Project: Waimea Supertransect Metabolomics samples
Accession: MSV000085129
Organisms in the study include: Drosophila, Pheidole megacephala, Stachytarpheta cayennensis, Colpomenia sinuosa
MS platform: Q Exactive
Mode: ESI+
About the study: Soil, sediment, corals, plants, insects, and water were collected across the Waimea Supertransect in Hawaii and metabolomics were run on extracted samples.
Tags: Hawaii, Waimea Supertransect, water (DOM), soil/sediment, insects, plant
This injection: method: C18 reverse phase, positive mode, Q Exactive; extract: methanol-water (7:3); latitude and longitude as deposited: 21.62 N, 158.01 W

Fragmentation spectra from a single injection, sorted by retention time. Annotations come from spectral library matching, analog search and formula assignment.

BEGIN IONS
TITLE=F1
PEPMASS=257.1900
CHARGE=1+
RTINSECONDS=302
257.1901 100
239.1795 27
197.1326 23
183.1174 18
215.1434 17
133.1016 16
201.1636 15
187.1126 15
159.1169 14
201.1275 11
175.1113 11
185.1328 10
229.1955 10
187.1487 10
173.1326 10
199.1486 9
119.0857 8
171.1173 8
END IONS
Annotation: Composition C18H25O+; not identified further. Estimated probability 1.00.
Peak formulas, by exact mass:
- m/z 257.1901 precursor
- m/z 239.1795 C18H23+ (H2O lost)
- m/z 229.1955 C17H25+ (CO lost)
- m/z 215.1434 C15H19O+ (C3H6 lost)
- m/z 201.1636 C15H21+ (C3H4O lost)
- m/z 201.1275 C14H17O+ (C4H8 lost)
- m/z 199.1486 C15H19+ (C3H6O lost)
- m/z 197.1326 C15H17+ (C3H8O lost)
- m/z 187.1487 C14H19+ (C4H6O lost)
- m/z 187.1126 C13H15O+ (C5H10 lost)
- m/z 185.1328 C14H17+ (C4H8O lost)
- m/z 183.1174 C14H15+ (C4H10O lost)
- m/z 175.1113 C12H15O+ (C6H10 lost)
- m/z 173.1326 C13H17+ (C5H8O lost)
- m/z 171.1173 C13H15+ (C5H10O lost)
- m/z 159.1169 C12H15+ (C6H10O lost)
- m/z 133.1016 C10H13+ (C8H12O lost)
- m/z 119.0857 C9H11+ (C9H14O lost)

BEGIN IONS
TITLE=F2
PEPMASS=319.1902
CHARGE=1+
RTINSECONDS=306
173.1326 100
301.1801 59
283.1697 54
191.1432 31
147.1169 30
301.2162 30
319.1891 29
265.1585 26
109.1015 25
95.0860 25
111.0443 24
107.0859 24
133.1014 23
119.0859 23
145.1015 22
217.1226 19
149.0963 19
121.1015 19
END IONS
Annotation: Composition C19H27O4+; not identified further. Estimated probability 0.99.
Peak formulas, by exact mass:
- m/z 319.1891 precursor
- m/z 301.1801 C19H25O3+ (H2O lost)
- m/z 283.1697 C19H23O2+ (2 H2O lost)
- m/z 265.1585 C19H21O+ (3 H2O lost)
- m/z 217.1226 C14H17O2+ (C5H10O2 lost)
- m/z 191.1432 C13H19O+ (C6H8O3 lost)
- m/z 173.1326 C13H17+ (C6H10O4 lost)
- m/z 149.0963 C10H13O+ (C9H14O3 lost)
- m/z 147.1169 C11H15+ (C8H12O4 lost)
- m/z 145.1015 C11H13+ (C8H14O4 lost)
- m/z 133.1014 C10H13+ (C9H14O4 lost)
- m/z 119.0859 C9H11+
- m/z 111.0443 C6H7O2+
- m/z 109.1015 C8H13+
- m/z 107.0859 C8H11+
- m/z 95.0860 C7H11+

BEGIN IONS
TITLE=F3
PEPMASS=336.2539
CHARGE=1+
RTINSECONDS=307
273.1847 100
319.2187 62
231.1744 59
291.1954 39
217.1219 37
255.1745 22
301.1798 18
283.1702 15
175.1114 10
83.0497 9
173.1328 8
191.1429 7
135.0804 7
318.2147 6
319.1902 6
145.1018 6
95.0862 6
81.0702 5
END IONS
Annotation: Composition C20H34NO3+; not identified further. Estimated probability 0.93.
Peak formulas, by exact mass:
- m/z 291.1954 C18H27O3+ (C2H7N lost)
- m/z 273.1847 C18H25O2+ (C2H9NO lost)
- m/z 255.1745 C18H23O+ (C2H11NO2 lost)
- m/z 231.1744 C16H23O+ (C4H11NO2 lost)
- m/z 191.1429 C13H19O+ (C7H15NO2 lost)
- m/z 175.1114 C12H15O+ (C8H19NO2 lost)
- m/z 173.1328 C13H17+ (C7H17NO3 lost)
- m/z 145.1018 C11H13+ (C9H21NO3 lost)
- m/z 135.0804 C9H11O+
- m/z 95.0862 C7H11+
- m/z 83.0497 C5H7O+
- m/z 81.0702 C6H9+

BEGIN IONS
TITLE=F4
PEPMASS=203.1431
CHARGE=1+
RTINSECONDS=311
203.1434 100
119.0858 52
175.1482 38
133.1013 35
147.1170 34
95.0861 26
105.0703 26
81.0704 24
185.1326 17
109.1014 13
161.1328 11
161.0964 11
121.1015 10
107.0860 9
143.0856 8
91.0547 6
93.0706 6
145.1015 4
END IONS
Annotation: Composition C14H19O+; not identified further. Estimated probability 1.00.
Peak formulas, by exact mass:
- m/z 203.1434 precursor
- m/z 185.1326 C14H17+ (H2O lost)
- m/z 175.1482 C13H19+ (CO lost)
- m/z 161.1328 C12H17+ (C2H2O lost)
- m/z 161.0964 C11H13O+ (C3H6 lost)
- m/z 147.1170 C11H15+ (C3H4O lost)
- m/z 145.1015 C11H13+ (C3H6O lost)
- m/z 143.0856 C11H11+ (C3H8O lost)
- m/z 133.1013 C10H13+ (C4H6O lost)
- m/z 119.0858 C9H11+ (C5H8O lost)
- m/z 109.1014 C8H13+ (C6H6O lost)
- m/z 107.0860 C8H11+ (C6H8O lost)
- m/z 105.0703 C8H9+ (C6H10O lost)
- m/z 95.0861 C7H11+ (C7H8O lost)
- m/z 93.0706 C7H9+ (C7H10O lost)
- m/z 91.0547 C7H7+ (C7H12O lost)
- m/z 81.0704 C6H9+ (C8H10O lost)

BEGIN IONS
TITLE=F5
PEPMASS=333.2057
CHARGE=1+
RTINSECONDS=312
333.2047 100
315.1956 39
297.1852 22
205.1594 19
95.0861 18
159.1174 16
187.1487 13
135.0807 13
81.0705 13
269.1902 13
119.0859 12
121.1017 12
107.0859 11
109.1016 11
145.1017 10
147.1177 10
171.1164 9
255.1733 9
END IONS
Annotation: No annotation.

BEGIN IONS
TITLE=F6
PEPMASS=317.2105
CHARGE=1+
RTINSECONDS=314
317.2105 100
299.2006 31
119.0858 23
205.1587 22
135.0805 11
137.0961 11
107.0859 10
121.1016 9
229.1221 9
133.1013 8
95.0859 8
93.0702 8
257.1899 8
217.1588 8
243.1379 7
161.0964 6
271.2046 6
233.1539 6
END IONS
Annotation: Composition C20H29O3+; not identified further. Estimated probability 1.00.
Peak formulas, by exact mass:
- m/z 317.2105 precursor
- m/z 299.2006 C20H27O2+ (H2O lost)
- m/z 257.1899 C18H25O+ (C2H4O2 lost)
- m/z 243.1379 C16H19O2+ (C4H10O lost)
- m/z 233.1539 C15H21O2+ (C5H8O lost)
- m/z 229.1221 C15H17O2+ (C5H12O lost)
- m/z 217.1588 C15H21O+ (C5H8O2 lost)
- m/z 205.1587 C14H21O+ (C6H8O2 lost)
- m/z 161.0964 C11H13O+ (C9H16O2 lost)
- m/z 137.0961 C9H13O+ (C11H16O2 lost)
- m/z 135.0805 C9H11O+ (C11H18O2 lost)
- m/z 133.1013 C10H13+ (C10H16O3 lost)
- m/z 119.0858 C9H11+ (C11H18O3 lost)
- m/z 107.0859 C8H11+
- m/z 95.0859 C7H11+
- m/z 93.0702 C7H9+

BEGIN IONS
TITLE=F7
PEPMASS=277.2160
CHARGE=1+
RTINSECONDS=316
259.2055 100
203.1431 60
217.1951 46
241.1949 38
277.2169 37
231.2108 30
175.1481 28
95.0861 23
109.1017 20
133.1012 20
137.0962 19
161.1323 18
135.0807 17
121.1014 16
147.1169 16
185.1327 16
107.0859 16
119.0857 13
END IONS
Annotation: Composition C18H29O2+; not identified further. Estimated probability 1.00.
Peak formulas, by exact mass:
- m/z 277.2169 precursor
- m/z 259.2055 C18H27O+ (H2O lost)
- m/z 241.1949 C18H25+ (2 H2O lost)
- m/z 231.2108 C17H27+ (CH2O2 lost)
- m/z 217.1951 C16H25+ (C2H4O2 lost)
- m/z 203.1431 C14H19O+ (C4H10O lost)
- m/z 175.1481 C13H19+ (C5H10O2 lost)
- m/z 161.1323 C12H17+ (C6H12O2 lost)
- m/z 147.1169 C11H15+ (C7H14O2 lost)
- m/z 137.0962 C9H13O+ (C9H16O lost)
- m/z 135.0807 C9H11O+ (C9H18O lost)
- m/z 133.1012 C10H13+ (C8H16O2 lost)
- m/z 119.0857 C9H11+ (C9H18O2 lost)
- m/z 109.1017 C8H13+ (C10H16O2 lost)
- m/z 107.0859 C8H11+ (C10H18O2 lost)
- m/z 95.0861 C7H11+ (C11H18O2 lost)

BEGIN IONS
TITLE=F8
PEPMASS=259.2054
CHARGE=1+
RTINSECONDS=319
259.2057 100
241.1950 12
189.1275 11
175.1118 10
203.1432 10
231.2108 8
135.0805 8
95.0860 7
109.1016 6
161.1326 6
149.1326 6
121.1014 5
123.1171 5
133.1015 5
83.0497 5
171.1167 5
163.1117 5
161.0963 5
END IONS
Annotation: Composition C18H27O+; not identified further. Estimated probability 1.00. Possibly an in-source product of F7.
Peak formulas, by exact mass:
- m/z 259.2057 precursor
- m/z 241.1950 C18H25+ (H2O lost)
- m/z 231.2108 C17H27+ (CO lost)
- m/z 203.1432 C14H19O+ (C4H8 lost)
- m/z 189.1275 C13H17O+ (C5H10 lost)
- m/z 175.1118 C12H15O+ (C6H12 lost)
- m/z 171.1167 C13H15+ (C5H12O lost)
- m/z 163.1117 C11H15O+ (C7H12 lost)
- m/z 161.1326 C12H17+ (C6H10O lost)
- m/z 161.0963 C11H13O+ (C7H14 lost)
- m/z 149.1326 C11H17+ (C7H10O lost)
- m/z 135.0805 C9H11O+ (C9H16 lost)
- m/z 133.1015 C10H13+ (C8H14O lost)
- m/z 123.1171 C9H15+ (C9H12O lost)
- m/z 109.1016 C8H13+ (C10H14O lost)
- m/z 95.0860 C7H11+ (C11H16O lost)
- m/z 83.0497 C5H7O+ (C13H20 lost)

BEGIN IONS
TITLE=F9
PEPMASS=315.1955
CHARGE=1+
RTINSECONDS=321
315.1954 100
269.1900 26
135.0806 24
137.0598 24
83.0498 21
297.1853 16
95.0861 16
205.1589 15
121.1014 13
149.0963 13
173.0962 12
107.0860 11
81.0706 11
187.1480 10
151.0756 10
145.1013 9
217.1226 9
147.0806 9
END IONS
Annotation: Composition C20H27O3+; not identified further. Estimated probability 0.99.
Peak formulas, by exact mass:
- m/z 315.1954 precursor
- m/z 297.1853 C20H25O2+ (H2O lost)
- m/z 269.1900 C19H25O+ (CH2O2 lost)
- m/z 217.1226 C14H17O2+ (C6H10O lost)
- m/z 205.1589 C14H21O+ (C6H6O2 lost)
- m/z 187.1480 C14H19+ (C6H8O3 lost)
- m/z 173.0962 C12H13O+ (C8H14O2 lost)
- m/z 151.0756 C9H11O2+ (C11H16O lost)
- m/z 149.0963 C10H13O+ (C10H14O2 lost)
- m/z 147.0806 C10H11O+ (C10H16O2 lost)
- m/z 145.1013 C11H13+ (C9H14O3 lost)
- m/z 137.0598 C8H9O2+ (C12H18O lost)
- m/z 135.0806 C9H11O+ (C11H16O2 lost)
- m/z 107.0860 C8H11+
- m/z 95.0861 C7H11+
- m/z 83.0498 C5H7O+
- m/z 81.0706 C6H9+

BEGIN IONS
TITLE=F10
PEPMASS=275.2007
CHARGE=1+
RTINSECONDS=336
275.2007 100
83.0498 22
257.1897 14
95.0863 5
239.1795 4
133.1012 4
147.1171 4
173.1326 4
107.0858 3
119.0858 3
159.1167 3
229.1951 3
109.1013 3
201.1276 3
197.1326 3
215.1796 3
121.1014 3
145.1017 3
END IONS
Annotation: Composition C18H27O2+; not identified further. Estimated probability 1.00.
Peak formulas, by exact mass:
- m/z 275.2007 precursor
- m/z 257.1897 C18H25O+ (H2O lost)
- m/z 239.1795 C18H23+ (2 H2O lost)
- m/z 229.1951 C17H25+ (CH2O2 lost)
- m/z 215.1796 C16H23+ (C2H4O2 lost)
- m/z 201.1276 C14H17O+ (C4H10O lost)
- m/z 197.1326 C15H17+ (C3H10O2 lost)
- m/z 173.1326 C13H17+ (C5H10O2 lost)
- m/z 159.1167 C12H15+ (C6H12O2 lost)
- m/z 147.1171 C11H15+ (C7H12O2 lost)
- m/z 145.1017 C11H13+ (C7H14O2 lost)
- m/z 133.1012 C10H13+ (C8H14O2 lost)
- m/z 119.0858 C9H11+ (C9H16O2 lost)
- m/z 109.1013 C8H13+ (C10H14O2 lost)
- m/z 107.0858 C8H11+ (C10H16O2 lost)
- m/z 95.0863 C7H11+ (C11H16O2 lost)
- m/z 83.0498 C5H7O+ (C13H20O lost)

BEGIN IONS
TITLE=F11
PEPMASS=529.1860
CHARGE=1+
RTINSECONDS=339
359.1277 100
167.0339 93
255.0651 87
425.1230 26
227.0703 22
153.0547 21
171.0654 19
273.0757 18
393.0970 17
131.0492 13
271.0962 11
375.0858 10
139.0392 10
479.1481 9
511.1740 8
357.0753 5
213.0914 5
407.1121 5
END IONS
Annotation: Ion C31H29O8+, likely [M+H]+ of C31H28O8; structure open. Estimated probability 0.96.
Peak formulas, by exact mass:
- m/z 511.1740 C31H27O7+ (H2O lost)
- m/z 479.1481 C30H23O6+ (CH6O2 lost)
- m/z 425.1230 C23H21O8+ (C8H8 lost)
- m/z 407.1121 C23H19O7+ (C8H10O lost)
- m/z 393.0970 C22H17O7+ (C9H12O lost)
- m/z 375.0858 C22H15O6+ (C9H14O2 lost)
- m/z 359.1277 C23H19O4+ (C8H10O4 lost)
- m/z 357.0753 C22H13O5+ (C9H16O3 lost)
- m/z 273.0757 C15H13O5+
- m/z 271.0962 C16H15O4+
- m/z 255.0651 C15H11O4+
- m/z 227.0703 C14H11O3+
- m/z 213.0914 C14H13O2+
- m/z 171.0654 C8H11O4+
- m/z 167.0339 C8H7O4+
- m/z 153.0547 C8H9O3+
- m/z 139.0392 C7H7O3+
- m/z 131.0492 C9H7O+

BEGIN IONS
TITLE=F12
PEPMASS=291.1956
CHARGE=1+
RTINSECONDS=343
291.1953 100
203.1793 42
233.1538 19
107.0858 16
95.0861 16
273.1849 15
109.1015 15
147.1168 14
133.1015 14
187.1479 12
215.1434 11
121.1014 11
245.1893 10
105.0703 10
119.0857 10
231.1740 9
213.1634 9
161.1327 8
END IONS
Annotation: Composition C18H27O3+; not identified further. Estimated probability 0.99.
Peak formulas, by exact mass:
- m/z 291.1953 precursor
- m/z 273.1849 C18H25O2+ (H2O lost)
- m/z 233.1538 C15H21O2+ (C3H6O lost)
- m/z 231.1740 C16H23O+ (C2H4O2 lost)
- m/z 215.1434 C15H19O+ (C3H8O2 lost)
- m/z 213.1634 C16H21+ (C2H6O3 lost)
- m/z 203.1793 C15H23+ (C3H4O3 lost)
- m/z 187.1479 C14H19+ (C4H8O3 lost)
- m/z 161.1327 C12H17+ (C6H10O3 lost)
- m/z 147.1168 C11H15+ (C7H12O3 lost)
- m/z 133.1015 C10H13+ (C8H14O3 lost)
- m/z 119.0857 C9H11+ (C9H16O3 lost)
- m/z 109.1015 C8H13+ (C10H14O3 lost)
- m/z 107.0858 C8H11+ (C10H16O3 lost)
- m/z 105.0703 C8H9+ (C10H18O3 lost)
- m/z 95.0861 C7H11+ (C11H16O3 lost)

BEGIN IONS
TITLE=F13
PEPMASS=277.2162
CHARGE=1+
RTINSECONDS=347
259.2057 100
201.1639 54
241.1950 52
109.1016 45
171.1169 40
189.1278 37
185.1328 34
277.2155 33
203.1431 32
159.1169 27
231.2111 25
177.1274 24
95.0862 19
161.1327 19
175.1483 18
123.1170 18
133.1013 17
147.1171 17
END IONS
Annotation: Composition C18H29O2+; not identified further. Estimated probability 0.99.
Peak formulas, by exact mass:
- m/z 277.2155 precursor
- m/z 259.2057 C18H27O+ (H2O lost)
- m/z 241.1950 C18H25+ (2 H2O lost)
- m/z 231.2111 C17H27+ (CH2O2 lost)
- m/z 203.1431 C14H19O+ (C4H10O lost)
- m/z 201.1639 C15H21+ (C3H8O2 lost)
- m/z 189.1278 C13H17O+ (C5H12O lost)
- m/z 177.1274 C12H17O+ (C6H12O lost)
- m/z 175.1483 C13H19+ (C5H10O2 lost)
- m/z 161.1327 C12H17+ (C6H12O2 lost)
- m/z 159.1169 C12H15+ (C6H14O2 lost)
- m/z 147.1171 C11H15+ (C7H14O2 lost)
- m/z 133.1013 C10H13+ (C8H16O2 lost)
- m/z 123.1170 C9H15+ (C9H14O2 lost)
- m/z 109.1016 C8H13+ (C10H16O2 lost)
- m/z 95.0862 C7H11+ (C11H18O2 lost)
Structure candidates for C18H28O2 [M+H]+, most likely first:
- C=C1C(O)CC2C(C)(C)CCCC2(C)C1C=CC(C)=O: 0.09
- CC1(C)C(=O)CCC2(C)C3=CCCC(O)C3(C)CCC12: 0.05
- other: 0.86

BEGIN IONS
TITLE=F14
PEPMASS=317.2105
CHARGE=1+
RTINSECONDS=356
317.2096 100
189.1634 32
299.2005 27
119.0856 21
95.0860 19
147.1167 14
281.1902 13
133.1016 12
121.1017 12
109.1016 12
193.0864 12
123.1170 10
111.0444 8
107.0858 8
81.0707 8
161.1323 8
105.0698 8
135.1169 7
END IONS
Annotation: No confident match or formula.

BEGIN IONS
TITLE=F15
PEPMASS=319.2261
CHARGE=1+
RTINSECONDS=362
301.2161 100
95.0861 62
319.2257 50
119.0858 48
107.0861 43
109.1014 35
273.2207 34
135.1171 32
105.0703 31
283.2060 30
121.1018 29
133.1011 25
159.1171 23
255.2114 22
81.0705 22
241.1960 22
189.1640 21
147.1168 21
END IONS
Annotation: Composition C20H31O3+; not identified further. Estimated probability 1.00.
Peak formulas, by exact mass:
- m/z 319.2257 precursor
- m/z 301.2161 C20H29O2+ (H2O lost)
- m/z 283.2060 C20H27O+ (2 H2O lost)
- m/z 273.2207 C19H29O+ (CH2O2 lost)
- m/z 255.2114 C19H27+ (CH2O2 + H2O lost)
- m/z 241.1960 C18H25+ (C2H6O3 lost)
- m/z 189.1640 C14H21+ (C6H10O3 lost)
- m/z 159.1171 C12H15+ (C8H16O3 lost)
- m/z 147.1168 C11H15+ (C9H16O3 lost)
- m/z 135.1171 C10H15+ (C10H16O3 lost)
- m/z 133.1011 C10H13+ (C10H18O3 lost)
- m/z 119.0858 C9H11+
- m/z 109.1014 C8H13+
- m/z 107.0861 C8H11+
- m/z 105.0703 C8H9+
- m/z 95.0861 C7H11+
- m/z 81.0705 C6H9+

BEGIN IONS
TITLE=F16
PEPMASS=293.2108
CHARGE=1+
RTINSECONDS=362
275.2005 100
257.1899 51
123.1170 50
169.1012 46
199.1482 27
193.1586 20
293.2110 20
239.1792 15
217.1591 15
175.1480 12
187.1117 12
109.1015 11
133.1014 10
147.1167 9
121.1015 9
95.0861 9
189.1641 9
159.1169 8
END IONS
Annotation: Composition C18H29O3+; not identified further. Estimated probability 0.99.
Peak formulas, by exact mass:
- m/z 293.2110 precursor
- m/z 275.2005 C18H27O2+ (H2O lost)
- m/z 257.1899 C18H25O+ (2 H2O lost)
- m/z 239.1792 C18H23+ (3 H2O lost)
- m/z 217.1591 C15H21O+ (C3H8O2 lost)
- m/z 199.1482 C15H19+ (C3H10O3 lost)
- m/z 193.1586 C13H21O+ (C5H8O2 lost)
- m/z 189.1641 C14H21+ (C4H8O3 lost)
- m/z 175.1480 C13H19+ (C5H10O3 lost)
- m/z 159.1169 C12H15+ (C6H14O3 lost)
- m/z 147.1167 C11H15+ (C7H14O3 lost)
- m/z 133.1014 C10H13+ (C8H16O3 lost)
- m/z 123.1170 C9H15+ (C9H14O3 lost)
- m/z 109.1015 C8H13+ (C10H16O3 lost)
- m/z 95.0861 C7H11+ (C11H18O3 lost)

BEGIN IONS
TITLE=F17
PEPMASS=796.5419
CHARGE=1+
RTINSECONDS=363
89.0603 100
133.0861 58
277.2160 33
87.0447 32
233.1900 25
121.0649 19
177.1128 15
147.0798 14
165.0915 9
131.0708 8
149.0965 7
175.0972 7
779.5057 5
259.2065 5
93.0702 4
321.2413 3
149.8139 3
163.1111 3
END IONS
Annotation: Ion C40H78NO14+, likely [M+NH4]+ of C40H74O14; structure open. Class: Benzene and substituted derivatives. Estimated probability 0.96.
Peak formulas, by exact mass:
- m/z 277.2160 C18H29O2+
- m/z 259.2065 C18H27O+
- m/z 233.1900 C16H25O+
- m/z 177.1128 C8H17O4+
- m/z 175.0972 C8H15O4+
- m/z 165.0915 C10H13O2+
- m/z 149.0965 C10H13O+
- m/z 133.0861 C6H13O3+
- m/z 131.0708 C6H11O3+
- m/z 121.0649 C8H9O+
- m/z 89.0603 C4H9O2+
- m/z 87.0447 C4H7O2+
Structure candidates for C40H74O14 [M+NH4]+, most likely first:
- Triton X-100.13, CC(C)(C)CC(C)(C)c1ccc(OCCOCCOCCOCCOCCOCCOCCOCCOCCOCCOCCOCCOCCO)cc1: 0.48
- CCCCCCCCc1ccc(OCCOCCOCCOCCOCCOCCOCCOCCOCCOCCOCCOCCOCCO)cc1: 0.15
- other: 0.37

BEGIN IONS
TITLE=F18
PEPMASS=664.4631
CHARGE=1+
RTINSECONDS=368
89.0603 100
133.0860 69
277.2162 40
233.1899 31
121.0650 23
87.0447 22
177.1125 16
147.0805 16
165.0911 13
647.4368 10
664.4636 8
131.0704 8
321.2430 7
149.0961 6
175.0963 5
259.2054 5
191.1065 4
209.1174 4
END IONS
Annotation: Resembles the [M+NH4]+ spectrum of Nonoxynol-9 (CCCCCCCCCc1ccc(OCCOCCOCCOCCOCCOCCOCCOCCOCCO)cc1, m/z 634.4525); the precursor differs by +CH2O. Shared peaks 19, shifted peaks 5. Formula C34H62O11, [M+NH4]+. The scaffold is a hypothesis.
Peak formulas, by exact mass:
- m/z 664.4636 precursor
- m/z 647.4368 C34H63O11+ (NH3 lost)
- m/z 321.2430 C20H33O3+
- m/z 277.2162 C18H29O2+
- m/z 209.1174 C12H17O3+
- m/z 191.1065 C12H15O2+
- m/z 177.1125 C8H17O4+
- m/z 175.0963 C8H15O4+
- m/z 165.0911 C10H13O2+
- m/z 149.0961 C10H13O+
- m/z 147.0805 C10H11O+
- m/z 133.0860 C6H13O3+
- m/z 131.0704 C6H11O3+
- m/z 121.0650 C8H9O+
- m/z 89.0603 C4H9O2+
- m/z 87.0447 C4H7O2+

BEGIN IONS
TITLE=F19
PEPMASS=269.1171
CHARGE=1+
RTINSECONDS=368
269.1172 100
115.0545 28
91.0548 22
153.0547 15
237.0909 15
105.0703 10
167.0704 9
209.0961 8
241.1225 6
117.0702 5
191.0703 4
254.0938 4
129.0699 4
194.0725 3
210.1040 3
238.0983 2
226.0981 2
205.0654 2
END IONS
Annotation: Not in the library, but it fragments like Obtusaquinone (COC1=CC(=O)C(O)=CC1=CC=Cc1ccccc1) offset by +14.0157 = +CH2. (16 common, 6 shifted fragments) Likely C17H16O3, observed as [M+H]+. Treat the relationship as a lead only.
Peak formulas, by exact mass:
- m/z 269.1172 precursor
- m/z 254.0938 C16H14O3+•
- m/z 237.0909 C16H13O2+ (CH4O lost)
- m/z 209.0961 C15H13O+ (C2H4O2 lost)
- m/z 205.0654 C15H9O+ (C2H8O2 lost)
- m/z 194.0725 C14H10O+•
- m/z 167.0704 C9H11O3+ (C8H6 lost)
- m/z 153.0547 C8H9O3+ (C9H8 lost)
- m/z 129.0699 C10H9+ (C7H8O3 lost)
- m/z 117.0702 C9H9+ (C8H8O3 lost)
- m/z 115.0545 C9H7+ (C8H10O3 lost)
- m/z 105.0703 C8H9+ (C9H8O3 lost)
- m/z 91.0548 C7H7+ (C10H10O3 lost)

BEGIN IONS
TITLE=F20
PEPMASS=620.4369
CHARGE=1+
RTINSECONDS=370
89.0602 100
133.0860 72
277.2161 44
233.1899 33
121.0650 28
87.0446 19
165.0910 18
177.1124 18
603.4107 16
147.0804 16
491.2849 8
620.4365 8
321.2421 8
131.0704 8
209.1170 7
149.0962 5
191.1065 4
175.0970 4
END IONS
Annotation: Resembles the [M+NH4]+ spectrum of Nonoxynol-9 (CCCCCCCCCc1ccc(OCCOCCOCCOCCOCCOCCOCCOCCOCCO)cc1, m/z 634.4525); the precursor differs by -CH2. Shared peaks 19, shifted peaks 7. Ion C32H62NO10+, neutral C32H58O10. Likely change: one CH2 fewer (demethylated form or lower homolog). The scaffold is a hypothesis.
Peak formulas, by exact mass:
- m/z 620.4365 precursor
- m/z 603.4107 C32H59O10+ (NH3 lost)
- m/z 491.2849 C24H43O10+ (C8H19N lost)
- m/z 321.2421 C20H33O3+
- m/z 277.2161 C18H29O2+
- m/z 233.1899 C16H25O+
- m/z 209.1170 C12H17O3+
- m/z 191.1065 C12H15O2+
- m/z 177.1124 C8H17O4+
- m/z 175.0970 C8H15O4+
- m/z 165.0910 C10H13O2+
- m/z 149.0962 C10H13O+
- m/z 147.0804 C10H11O+
- m/z 133.0860 C6H13O3+
- m/z 131.0704 C6H11O3+
- m/z 121.0650 C8H9O+
- m/z 89.0602 C4H9O2+
- m/z 87.0446 C4H7O2+

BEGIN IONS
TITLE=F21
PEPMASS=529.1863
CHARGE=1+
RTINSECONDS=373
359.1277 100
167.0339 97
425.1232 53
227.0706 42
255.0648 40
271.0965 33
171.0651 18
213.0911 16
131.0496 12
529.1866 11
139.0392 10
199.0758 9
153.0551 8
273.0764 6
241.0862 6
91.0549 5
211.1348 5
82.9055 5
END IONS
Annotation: Ion C31H29O8+, likely [M+H]+ of C31H28O8; structure open. Estimated probability 0.95.
Peak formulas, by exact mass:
- m/z 529.1866 precursor
- m/z 425.1232 C23H21O8+ (C8H8 lost)
- m/z 359.1277 C23H19O4+ (C8H10O4 lost)
- m/z 273.0764 C15H13O5+
- m/z 271.0965 C16H15O4+
- m/z 255.0648 C15H11O4+
- m/z 241.0862 C15H13O3+
- m/z 227.0706 C14H11O3+
- m/z 213.0911 C14H13O2+
- m/z 199.0758 C13H11O2+
- m/z 171.0651 C8H11O4+
- m/z 167.0339 C8H7O4+
- m/z 153.0551 C8H9O3+
- m/z 139.0392 C7H7O3+
- m/z 131.0496 C9H7O+
- m/z 91.0549 C7H7+

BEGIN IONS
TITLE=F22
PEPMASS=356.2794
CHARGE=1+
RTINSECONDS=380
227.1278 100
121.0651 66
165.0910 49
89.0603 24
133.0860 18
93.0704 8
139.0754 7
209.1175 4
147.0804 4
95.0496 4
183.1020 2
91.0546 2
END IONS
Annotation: Composition C20H38NO4+; not identified further. Class: Benzene and substituted derivatives. Estimated probability 1.00.
Peak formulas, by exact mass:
- m/z 227.1278 C12H19O4+ (C8H19N lost)
- m/z 165.0910 C10H13O2+ (C10H25NO2 lost)
- m/z 139.0754 C8H11O2+
- m/z 121.0651 C8H9O+
- m/z 93.0704 C7H9+

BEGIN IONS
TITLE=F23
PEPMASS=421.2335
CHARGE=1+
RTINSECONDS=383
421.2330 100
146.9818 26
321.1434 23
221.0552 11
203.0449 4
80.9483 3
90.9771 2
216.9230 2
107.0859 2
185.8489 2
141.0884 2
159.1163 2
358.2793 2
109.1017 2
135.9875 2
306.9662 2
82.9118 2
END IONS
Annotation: Ion C18H39NaO7P+, likely [M+Na]+ of C18H39O7P; structure open. Class: Organic phosphoric acids and derivatives. Estimated probability 0.97.
Peak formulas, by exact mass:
- m/z 421.2330 precursor
- m/z 321.1434 C12H27NaO6P+ (C6H12O lost)
- m/z 221.0552 C6H15NaO5P+
- m/z 203.0449 C6H13NaO4P+
- m/z 159.1163 C12H15+
- m/z 146.9818 C2H5NaO4P+
- m/z 141.0884 C6H14NaO2+
- m/z 109.1017 C8H13+
- m/z 107.0859 C8H11+
Structure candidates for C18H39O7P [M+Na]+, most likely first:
- Tri(butoxyethyl)phosphate, CCCCOCCOP(=O)(OCCOCCCC)OCCOCCCC: 0.17
- other: 0.83

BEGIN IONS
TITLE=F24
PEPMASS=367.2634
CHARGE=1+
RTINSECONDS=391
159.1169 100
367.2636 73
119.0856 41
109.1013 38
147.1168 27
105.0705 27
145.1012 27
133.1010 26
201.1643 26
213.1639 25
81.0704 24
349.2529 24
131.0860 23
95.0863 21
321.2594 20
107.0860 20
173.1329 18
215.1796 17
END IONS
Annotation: Composition C25H35O2+; not identified further. Estimated probability 0.98.
Peak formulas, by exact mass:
- m/z 367.2636 precursor
- m/z 349.2529 C25H33O+ (H2O lost)
- m/z 321.2594 C24H33+ (CH2O2 lost)
- m/z 215.1796 C16H23+ (C9H12O2 lost)
- m/z 213.1639 C16H21+ (C9H14O2 lost)
- m/z 201.1643 C15H21+ (C10H14O2 lost)
- m/z 173.1329 C13H17+ (C12H18O2 lost)
- m/z 159.1169 C12H15+
- m/z 147.1168 C11H15+
- m/z 145.1012 C11H13+
- m/z 133.1010 C10H13+
- m/z 131.0860 C10H11+
- m/z 119.0856 C9H11+
- m/z 109.1013 C8H13+
- m/z 107.0860 C8H11+
- m/z 105.0705 C8H9+
- m/z 95.0863 C7H11+
- m/z 81.0704 C6H9+

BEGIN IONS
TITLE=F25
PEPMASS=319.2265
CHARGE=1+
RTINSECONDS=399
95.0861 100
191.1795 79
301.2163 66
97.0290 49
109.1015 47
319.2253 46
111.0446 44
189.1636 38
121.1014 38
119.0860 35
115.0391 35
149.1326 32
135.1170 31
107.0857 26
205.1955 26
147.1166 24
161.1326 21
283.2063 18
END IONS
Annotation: Composition C20H31O3+; not identified further. Estimated probability 0.97.
Peak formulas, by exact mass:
- m/z 319.2253 precursor
- m/z 301.2163 C20H29O2+ (H2O lost)
- m/z 283.2063 C20H27O+ (2 H2O lost)
- m/z 205.1955 C15H25+ (C5H6O3 lost)
- m/z 191.1795 C14H23+ (C6H8O3 lost)
- m/z 189.1636 C14H21+ (C6H10O3 lost)
- m/z 161.1326 C12H17+ (C8H14O3 lost)
- m/z 149.1326 C11H17+ (C9H14O3 lost)
- m/z 147.1166 C11H15+ (C9H16O3 lost)
- m/z 135.1170 C10H15+ (C10H16O3 lost)
- m/z 119.0860 C9H11+
- m/z 115.0391 C5H7O3+
- m/z 111.0446 C6H7O2+
- m/z 109.1015 C8H13+
- m/z 107.0857 C8H11+
- m/z 97.0290 C5H5O2+
- m/z 95.0861 C7H11+

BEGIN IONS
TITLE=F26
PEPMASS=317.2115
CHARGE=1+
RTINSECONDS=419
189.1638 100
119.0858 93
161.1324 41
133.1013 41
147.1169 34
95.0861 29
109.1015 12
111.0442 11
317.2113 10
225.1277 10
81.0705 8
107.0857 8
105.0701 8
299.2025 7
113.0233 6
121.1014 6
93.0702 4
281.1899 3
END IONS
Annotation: Composition C20H29O3+; not identified further. Estimated probability 1.00.
Peak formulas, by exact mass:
- m/z 317.2113 precursor
- m/z 299.2025 C20H27O2+ (H2O lost)
- m/z 189.1638 C14H21+ (C6H8O3 lost)
- m/z 161.1324 C12H17+ (C8H12O3 lost)
- m/z 147.1169 C11H15+ (C9H14O3 lost)
- m/z 133.1013 C10H13+ (C10H16O3 lost)
- m/z 119.0858 C9H11+ (C11H18O3 lost)
- m/z 113.0233 C5H5O3+
- m/z 111.0442 C6H7O2+
- m/z 109.1015 C8H13+
- m/z 107.0857 C8H11+
- m/z 105.0701 C8H9+
- m/z 95.0861 C7H11+
- m/z 81.0705 C6H9+

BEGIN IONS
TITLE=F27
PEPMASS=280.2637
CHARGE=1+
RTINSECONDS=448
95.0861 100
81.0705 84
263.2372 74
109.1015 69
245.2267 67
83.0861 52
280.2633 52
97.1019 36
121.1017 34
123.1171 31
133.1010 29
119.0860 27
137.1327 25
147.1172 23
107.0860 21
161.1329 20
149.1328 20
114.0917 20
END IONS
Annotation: Composition C18H34NO+; not identified further. Class: Fatty Acyls. Estimated probability 0.99.
Peak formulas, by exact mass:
- m/z 280.2633 precursor
- m/z 263.2372 C18H31O+ (NH3 lost)
- m/z 245.2267 C18H29+ (H2O + NH3 lost)
- m/z 149.1328 C11H17+ (C7H17NO lost)
- m/z 147.1172 C11H15+ (C7H19NO lost)
- m/z 137.1327 C10H17+ (C8H17NO lost)
- m/z 133.1010 C10H13+ (C8H21NO lost)
- m/z 123.1171 C9H15+ (C9H19NO lost)
- m/z 119.0860 C9H11+ (C9H23NO lost)
- m/z 114.0917 C6H12NO+ (C12H22 lost)
- m/z 109.1015 C8H13+ (C10H21NO lost)
- m/z 107.0860 C8H11+ (C10H23NO lost)
- m/z 97.1019 C7H13+ (C11H21NO lost)
- m/z 95.0861 C7H11+ (C11H23NO lost)
- m/z 83.0861 C6H11+ (C12H23NO lost)
- m/z 81.0705 C6H9+ (C12H25NO lost)

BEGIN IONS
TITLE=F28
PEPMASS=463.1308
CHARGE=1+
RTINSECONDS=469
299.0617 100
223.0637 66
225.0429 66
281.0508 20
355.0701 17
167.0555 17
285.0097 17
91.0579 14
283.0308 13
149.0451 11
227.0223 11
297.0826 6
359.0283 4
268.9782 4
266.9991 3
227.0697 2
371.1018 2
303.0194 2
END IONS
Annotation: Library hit: CC1CN(c2ccc(OC(F)(F)F)cc2)CC(C)N1S(=O)(=O)c1cccc2c1CC(C(=O)O)C2; C23H25F3N2O5S; [M+H-2H2O]+.
Peak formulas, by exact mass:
- m/z 355.0701 C19H10F3N2O2+ (C4H12OS lost)
- m/z 303.0194 C15H6F3N2S+ (C8H16O3 lost)
- m/z 299.0617 C16H13NO3S+•
- m/z 297.0826 C20H10FN2+ (C3H12F2O3S lost)
- m/z 281.0508 C16H11NO2S+•
- m/z 91.0579 C4H11S+

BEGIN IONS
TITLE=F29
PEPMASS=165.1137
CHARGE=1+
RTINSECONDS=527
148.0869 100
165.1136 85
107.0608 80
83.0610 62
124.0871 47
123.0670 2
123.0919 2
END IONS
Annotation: Composition C8H13N4+; not identified further. Estimated probability 1.00.
Peak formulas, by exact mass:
- m/z 165.1136 precursor
- m/z 148.0869 C8H10N3+ (NH3 lost)
- m/z 124.0871 C6H10N3+ (C2H3N lost)
- m/z 107.0608 C6H7N2+ (C2H6N2 lost)
- m/z 83.0610 C4H7N2+ (C4H6N2 lost)
